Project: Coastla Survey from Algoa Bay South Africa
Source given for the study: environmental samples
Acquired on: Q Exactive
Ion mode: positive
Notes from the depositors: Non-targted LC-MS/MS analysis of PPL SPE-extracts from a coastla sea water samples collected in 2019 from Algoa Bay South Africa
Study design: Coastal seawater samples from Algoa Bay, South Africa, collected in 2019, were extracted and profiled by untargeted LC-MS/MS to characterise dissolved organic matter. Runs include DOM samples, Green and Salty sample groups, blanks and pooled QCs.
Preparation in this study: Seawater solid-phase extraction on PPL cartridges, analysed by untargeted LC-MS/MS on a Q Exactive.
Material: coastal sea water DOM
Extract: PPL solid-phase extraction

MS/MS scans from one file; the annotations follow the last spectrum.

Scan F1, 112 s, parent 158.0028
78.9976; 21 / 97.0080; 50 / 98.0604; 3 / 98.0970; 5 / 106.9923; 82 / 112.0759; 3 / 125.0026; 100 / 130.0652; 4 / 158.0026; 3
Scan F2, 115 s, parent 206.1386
76.0763; 100 <C3H10NO+> / 84.0450; 3 <C4H6NO+> / 85.0654; 8 <C5H9O+> / 86.0606; 2 <C4H8NO+> / 95.0496; 4 <C6H7O+> / 102.0554; 27 <C4H8NO2+ from *C(=O)NCCCO> / 103.0757; 5 <C5H11O2+ from *C(O)C(C)(C)CO> / 113.0600; 3 <C6H9O2+> / 152.1073; 2 <C9H14NO+> / 160.0757; 3 / 160.1120; 3 / 170.1175; 21 <C9H16NO2+> / 178.1217; 4 / 188.1080; 4 / 188.1283; 43 <C9H18NO3+> / 206.1383; 59 <precursor>
Scan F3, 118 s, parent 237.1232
86.0970; 5 <C5H12N+> / 87.0446; 32 <C4H7O2+> / 120.0809; 58 <C8H10N+> / 121.0762; 3 <C7H9N2+> / 121.1013; 3 <C9H13+> / 122.0602; 5 <C7H8NO+> / 136.0758; 3 <C8H10NO+> / 138.1024; 6 / 140.0707; 4 <C7H10NO2+> / 146.0601; 3 <C9H8NO+> / 164.0704; 4 <C9H10NO2+> / 172.9425; 3 / 175.1230; 4 <C11H15N2+> / 177.0909; 3 <C11H13O2+> / 178.0864; 3 <C10H12NO2+> / 191.1182; 3 <C11H15N2O+> / 192.1019; 4 <C11H14NO2+> / 194.0969; 4 / 219.0542; 3 / 219.1105; 12 / 220.0964; 8 <C12H14NO3+> / 237.1241; 100 <precursor>

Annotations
F1 (158.0028): No confident match or formula.
F2 (206.1386): C9H19NO4, seen as [M+H]+. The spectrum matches Dexpanthenol, C(O)(C(=O)NCCCO)C(C)(C)CO (MSI level 2).
F3 (237.1232): Ion C12H17N2O3+, likely [M+H]+ of C12H16N2O3; structure open.
